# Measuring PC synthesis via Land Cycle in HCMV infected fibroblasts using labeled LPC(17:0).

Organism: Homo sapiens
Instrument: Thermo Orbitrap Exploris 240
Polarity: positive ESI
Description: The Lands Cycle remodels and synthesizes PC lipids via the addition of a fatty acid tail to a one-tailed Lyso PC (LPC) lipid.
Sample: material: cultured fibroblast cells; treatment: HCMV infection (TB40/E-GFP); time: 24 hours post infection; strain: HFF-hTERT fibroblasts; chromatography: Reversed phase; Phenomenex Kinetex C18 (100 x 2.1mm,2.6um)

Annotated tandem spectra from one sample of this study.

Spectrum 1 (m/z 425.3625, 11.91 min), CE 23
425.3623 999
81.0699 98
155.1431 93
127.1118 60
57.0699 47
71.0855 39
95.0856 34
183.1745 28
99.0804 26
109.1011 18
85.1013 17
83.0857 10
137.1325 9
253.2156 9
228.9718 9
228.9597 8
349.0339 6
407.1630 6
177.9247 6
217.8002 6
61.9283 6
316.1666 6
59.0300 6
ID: Composition C26H49O4+; not identified further. May be an in-source fragment.
Peak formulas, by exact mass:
- 57.0699 C4H9+
- 71.0855 C5H11+
- 81.0699 C6H9+
- 83.0857 C6H11+
- 85.1013 C6H13+
- 95.0856 C7H11+
- 99.0804 C6H11O+
- 109.1011 C8H13+
- 127.1118 C8H15O+
- 137.1325 C10H17+
- 155.1431 C10H19O+
- 183.1745 C12H23O+
- 253.2156 C16H29O2+
- 425.3623 precursor

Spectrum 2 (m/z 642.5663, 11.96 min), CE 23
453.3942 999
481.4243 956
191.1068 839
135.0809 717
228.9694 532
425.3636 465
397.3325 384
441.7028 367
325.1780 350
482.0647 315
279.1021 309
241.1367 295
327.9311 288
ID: Tentative composition C38H76NO6+.
Peak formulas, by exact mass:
- 135.0809 C9H11O+
- 191.1068 C12H15O2+
- 425.3636 C26H49O4+
- 453.3942 C28H53O4+
- 481.4243 C30H57O4+

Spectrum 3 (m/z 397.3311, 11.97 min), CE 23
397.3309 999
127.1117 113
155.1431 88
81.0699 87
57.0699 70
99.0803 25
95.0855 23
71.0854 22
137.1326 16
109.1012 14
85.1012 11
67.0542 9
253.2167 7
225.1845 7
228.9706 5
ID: Composition C24H45O4+; not identified further. May be an in-source fragment.
Peak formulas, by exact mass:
- 57.0699 C4H9+
- 67.0542 C5H7+
- 71.0854 C5H11+
- 81.0699 C6H9+
- 85.1012 C6H13+
- 95.0855 C7H11+
- 99.0803 C6H11O+
- 109.1012 C8H13+
- 127.1117 C8H15O+
- 137.1326 C10H17+
- 155.1431 C10H19O+
- 225.1845 C14H25O2+
- 253.2167 C16H29O2+
- 397.3309 precursor

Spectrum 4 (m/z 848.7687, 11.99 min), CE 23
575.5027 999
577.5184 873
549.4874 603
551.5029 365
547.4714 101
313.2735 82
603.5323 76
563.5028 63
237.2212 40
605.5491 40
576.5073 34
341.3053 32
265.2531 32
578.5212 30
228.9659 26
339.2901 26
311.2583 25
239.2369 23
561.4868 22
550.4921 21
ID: Level 3: TG 50:2 | C53H98O6 | [M+NH4]+. Only the total of carbons and double bonds is known.
Peak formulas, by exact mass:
- 237.2212 C16H29O+
- 313.2735 C19H37O3+
- 547.4714 C35H63O4+
- 549.4874 C35H65O4+
- 551.5029 C35H67O4+
- 563.5028 C36H67O4+
- 575.5027 C37H67O4+
- 577.5184 C37H69O4+

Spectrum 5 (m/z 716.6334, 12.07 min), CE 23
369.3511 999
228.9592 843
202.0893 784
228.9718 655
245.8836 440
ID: [M+NH4]+ of CE 22:5, C49H78O2 (rule-based lipid annotation).
Peak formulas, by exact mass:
- 369.3511 C27H45+

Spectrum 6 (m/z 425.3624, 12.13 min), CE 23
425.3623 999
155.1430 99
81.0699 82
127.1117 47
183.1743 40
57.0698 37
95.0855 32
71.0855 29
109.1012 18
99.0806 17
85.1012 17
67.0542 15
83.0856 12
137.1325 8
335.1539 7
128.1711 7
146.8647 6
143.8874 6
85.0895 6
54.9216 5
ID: Composition C26H49O4+; not identified further. May be an in-source fragment.
Peak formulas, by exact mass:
- 57.0698 C4H9+
- 67.0542 C5H7+
- 71.0855 C5H11+
- 81.0699 C6H9+
- 83.0856 C6H11+
- 85.1012 C6H13+
- 95.0855 C7H11+
- 99.0806 C6H11O+
- 109.1012 C8H13+
- 127.1117 C8H15O+
- 137.1325 C10H17+
- 155.1430 C10H19O+
- 183.1743 C12H23O+
- 425.3623 precursor

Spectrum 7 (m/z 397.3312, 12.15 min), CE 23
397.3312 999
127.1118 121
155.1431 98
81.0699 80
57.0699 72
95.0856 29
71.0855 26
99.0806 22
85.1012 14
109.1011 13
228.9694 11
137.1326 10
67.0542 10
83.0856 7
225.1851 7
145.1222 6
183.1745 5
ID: Composition C24H45O4+; not identified further. May be an in-source fragment.
Peak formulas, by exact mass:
- 57.0699 C4H9+
- 67.0542 C5H7+
- 71.0855 C5H11+
- 81.0699 C6H9+
- 83.0856 C6H11+
- 85.1012 C6H13+
- 95.0856 C7H11+
- 99.0806 C6H11O+
- 109.1011 C8H13+
- 127.1118 C8H15O+
- 137.1326 C10H17+
- 145.1222 C8H17O2+
- 155.1431 C10H19O+
- 183.1745 C12H23O+
- 225.1851 C14H25O2+
- 397.3312 precursor

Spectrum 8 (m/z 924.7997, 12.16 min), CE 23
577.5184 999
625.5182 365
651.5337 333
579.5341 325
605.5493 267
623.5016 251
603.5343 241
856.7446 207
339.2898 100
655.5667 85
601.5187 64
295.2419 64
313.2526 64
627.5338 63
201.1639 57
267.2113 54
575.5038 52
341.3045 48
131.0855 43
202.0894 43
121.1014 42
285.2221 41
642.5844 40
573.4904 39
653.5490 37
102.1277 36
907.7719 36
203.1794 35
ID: Level 3: TG 56:6 | C59H102O6 | [M+NH4]+.
Peak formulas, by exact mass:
- 121.1014 C9H13+
- 131.0855 C10H11+
- 201.1639 C15H21+
- 267.2113 C20H27+
- 285.2221 C20H29O+
- 295.2419 C22H31+
- 313.2526 C22H33O+
- 339.2898 C21H39O3+
- 341.3045 C21H41O3+
- 575.5038 C37H67O4+
- 577.5184 C37H69O4+
- 579.5341 C37H71O4+
- 601.5187 C39H69O4+
- 603.5343 C39H71O4+
- 605.5493 C39H73O4+
- 623.5016 C41H67O4+
- 625.5182 C41H69O4+
- 627.5338 C41H71O4+
- 651.5337 C43H71O4+
- 655.5667 C43H75O4+

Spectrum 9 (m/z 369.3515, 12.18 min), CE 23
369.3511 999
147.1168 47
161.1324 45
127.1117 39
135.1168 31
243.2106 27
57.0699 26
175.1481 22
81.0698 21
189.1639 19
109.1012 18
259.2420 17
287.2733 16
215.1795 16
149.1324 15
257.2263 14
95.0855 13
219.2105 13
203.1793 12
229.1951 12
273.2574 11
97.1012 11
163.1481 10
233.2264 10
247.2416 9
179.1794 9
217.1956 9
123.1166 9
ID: Composition C27H45+; not identified further. May be an in-source fragment.
Peak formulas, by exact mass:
- 57.0699 C4H9+
- 81.0698 C6H9+
- 95.0855 C7H11+
- 97.1012 C7H13+
- 109.1012 C8H13+
- 123.1166 C9H15+
- 135.1168 C10H15+
- 147.1168 C11H15+
- 149.1324 C11H17+
- 161.1324 C12H17+
- 163.1481 C12H19+
- 175.1481 C13H19+
- 179.1794 C13H23+
- 189.1639 C14H21+
- 203.1793 C15H23+
- 215.1795 C16H23+
- 217.1956 C16H25+
- 219.2105 C16H27+
- 229.1951 C17H25+
- 233.2264 C17H29+
- 243.2106 C18H27+
- 247.2416 C18H31+
- 257.2263 C19H29+
- 259.2420 C19H31+
- 273.2574 C20H33+
- 287.2733 C21H35+
- 369.3511 precursor

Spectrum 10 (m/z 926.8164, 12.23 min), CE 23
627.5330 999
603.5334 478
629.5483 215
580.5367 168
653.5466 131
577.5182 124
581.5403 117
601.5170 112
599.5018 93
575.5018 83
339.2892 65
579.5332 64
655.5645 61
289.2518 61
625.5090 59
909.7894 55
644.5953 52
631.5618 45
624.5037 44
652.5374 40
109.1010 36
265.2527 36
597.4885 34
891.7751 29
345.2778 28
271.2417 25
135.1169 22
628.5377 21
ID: Lipid: TG 56:5 (C59H104O6, [M+NH4]+).
Peak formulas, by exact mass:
- 289.2518 C20H33O+
- 339.2892 C21H39O3+
- 575.5018 C37H67O4+
- 577.5182 C37H69O4+
- 579.5332 C37H71O4+
- 599.5018 C39H67O4+
- 601.5170 C39H69O4+
- 603.5334 C39H71O4+
- 627.5330 C41H71O4+
- 629.5483 C41H73O4+
- 655.5645 C43H75O4+
- 909.7894 C59H105O6+

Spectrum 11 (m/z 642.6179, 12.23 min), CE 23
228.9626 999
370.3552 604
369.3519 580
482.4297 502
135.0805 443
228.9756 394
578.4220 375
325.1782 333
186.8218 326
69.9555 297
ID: Level 3: CE 16:0 | C43H76O2 | [M+NH4]+.
Peak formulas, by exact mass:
- 135.0805 C9H11O+
- 369.3519 C27H45+

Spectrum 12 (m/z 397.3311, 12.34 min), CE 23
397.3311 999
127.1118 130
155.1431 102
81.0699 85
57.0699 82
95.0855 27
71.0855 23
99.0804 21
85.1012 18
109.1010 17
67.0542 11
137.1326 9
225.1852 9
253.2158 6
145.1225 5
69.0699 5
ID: Composition C24H45O4+; not identified further. Class: Fatty Acyls.
Peak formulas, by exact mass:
- 57.0699 C4H9+
- 67.0542 C5H7+
- 71.0855 C5H11+
- 81.0699 C6H9+
- 85.1012 C6H13+
- 95.0855 C7H11+
- 99.0804 C6H11O+
- 109.1010 C8H13+
- 127.1118 C8H15O+
- 137.1326 C10H17+
- 155.1431 C10H19O+
- 225.1852 C14H25O2+
- 253.2158 C16H29O2+
- 397.3311 precursor

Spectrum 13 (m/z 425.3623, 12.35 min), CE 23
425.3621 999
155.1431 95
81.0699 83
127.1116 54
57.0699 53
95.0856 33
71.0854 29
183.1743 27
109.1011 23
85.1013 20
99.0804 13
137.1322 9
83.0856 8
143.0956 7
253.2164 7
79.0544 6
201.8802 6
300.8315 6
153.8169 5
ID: Composition C26H49O4+; not identified further. May be an in-source fragment.
Peak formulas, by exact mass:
- 57.0699 C4H9+
- 71.0854 C5H11+
- 79.0544 C6H7+
- 81.0699 C6H9+
- 83.0856 C6H11+
- 85.1013 C6H13+
- 95.0856 C7H11+
- 99.0804 C6H11O+
- 109.1011 C8H13+
- 127.1116 C8H15O+
- 137.1322 C10H17+
- 155.1431 C10H19O+
- 183.1743 C12H23O+
- 253.2164 C16H29O2+
- 425.3621 precursor

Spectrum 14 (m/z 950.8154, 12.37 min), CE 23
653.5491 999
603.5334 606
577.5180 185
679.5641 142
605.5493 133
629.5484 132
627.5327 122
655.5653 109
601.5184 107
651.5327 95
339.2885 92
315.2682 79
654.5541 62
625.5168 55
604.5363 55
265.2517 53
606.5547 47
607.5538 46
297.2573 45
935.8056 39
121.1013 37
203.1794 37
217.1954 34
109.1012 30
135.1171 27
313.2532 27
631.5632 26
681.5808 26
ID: Likely formula C61H104O6 ([M+NH4]+, ion C61H108NO6+).
Peak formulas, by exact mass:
- 265.2517 C18H33O+
- 297.2573 C22H33+
- 315.2682 C22H35O+
- 339.2885 C21H39O3+
- 577.5180 C37H69O4+
- 601.5184 C39H69O4+
- 603.5334 C39H71O4+
- 605.5493 C39H73O4+
- 627.5327 C41H71O4+
- 629.5484 C41H73O4+
- 651.5327 C43H71O4+
- 653.5491 C43H73O4+
- 655.5653 C43H75O4+
- 679.5641 C45H75O4+

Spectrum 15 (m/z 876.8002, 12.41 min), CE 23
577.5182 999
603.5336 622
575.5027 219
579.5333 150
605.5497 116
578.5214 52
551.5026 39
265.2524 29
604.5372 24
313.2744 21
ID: [M+NH4]+ of TG 52:2, C55H102O6 (rule-based lipid annotation).
Peak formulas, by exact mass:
- 575.5027 C37H67O4+
- 577.5182 C37H69O4+
- 579.5333 C37H71O4+
- 603.5336 C39H71O4+
- 605.5497 C39H73O4+

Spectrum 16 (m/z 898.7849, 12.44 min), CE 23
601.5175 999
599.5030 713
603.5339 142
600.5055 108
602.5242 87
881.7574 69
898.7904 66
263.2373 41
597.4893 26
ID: Likely formula C57H100O6 ([M+NH4]+, ion C57H104NO6+).
Peak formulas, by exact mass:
- 263.2373 C18H31O+
- 599.5030 C39H67O4+
- 601.5175 C39H69O4+
- 603.5339 C39H71O4+
- 881.7574 C57H101O6+
- 898.7904 precursor

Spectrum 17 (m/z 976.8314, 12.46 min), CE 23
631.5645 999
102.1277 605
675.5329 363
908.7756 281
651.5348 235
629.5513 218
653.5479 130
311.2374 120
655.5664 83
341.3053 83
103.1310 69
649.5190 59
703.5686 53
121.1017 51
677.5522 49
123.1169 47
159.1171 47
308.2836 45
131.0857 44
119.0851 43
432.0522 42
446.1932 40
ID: Composition C63H110NO6+; not identified further. Class: Glycerolipids.
Peak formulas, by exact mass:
- 119.0851 C9H11+
- 121.1017 C9H13+
- 123.1169 C9H15+
- 131.0857 C10H11+
- 159.1171 C12H15+
- 311.2374 C22H31O+
- 341.3053 C21H41O3+
- 629.5513 C41H73O4+
- 631.5645 C41H75O4+
- 649.5190 C43H69O4+
- 651.5348 C43H71O4+
- 655.5664 C43H75O4+
- 675.5329 C45H71O4+

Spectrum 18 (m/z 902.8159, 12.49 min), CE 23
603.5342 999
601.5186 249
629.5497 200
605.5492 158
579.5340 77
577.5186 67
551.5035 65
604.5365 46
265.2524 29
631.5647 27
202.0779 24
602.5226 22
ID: [M+NH4]+ of TG 54:3, C57H104O6 (rule-based lipid annotation).
Peak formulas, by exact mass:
- 551.5035 C35H67O4+
- 577.5186 C37H69O4+
- 579.5340 C37H71O4+
- 601.5186 C39H69O4+
- 603.5342 C39H71O4+
- 605.5492 C39H73O4+
- 629.5497 C41H73O4+

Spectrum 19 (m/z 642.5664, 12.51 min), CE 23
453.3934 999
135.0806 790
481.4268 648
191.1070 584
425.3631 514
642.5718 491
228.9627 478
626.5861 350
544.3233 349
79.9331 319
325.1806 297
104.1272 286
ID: Tentative composition C38H76NO6+.
Peak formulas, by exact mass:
- 135.0806 C9H11O+
- 191.1070 C12H15O2+
- 425.3631 C26H49O4+
- 453.3934 C28H53O4+
- 642.5718 precursor

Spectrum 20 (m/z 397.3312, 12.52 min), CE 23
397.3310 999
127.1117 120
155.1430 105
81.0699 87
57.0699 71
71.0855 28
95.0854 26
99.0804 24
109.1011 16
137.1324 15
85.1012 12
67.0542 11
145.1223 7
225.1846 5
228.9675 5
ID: Composition C24H45O4+; not identified further. Class: Fatty Acyls. May be an in-source fragment.
Peak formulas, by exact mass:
- 57.0699 C4H9+
- 67.0542 C5H7+
- 71.0855 C5H11+
- 81.0699 C6H9+
- 85.1012 C6H13+
- 95.0854 C7H11+
- 99.0804 C6H11O+
- 109.1011 C8H13+
- 127.1117 C8H15O+
- 137.1324 C10H17+
- 145.1223 C8H17O2+
- 155.1430 C10H19O+
- 225.1846 C14H25O2+
- 397.3310 precursor
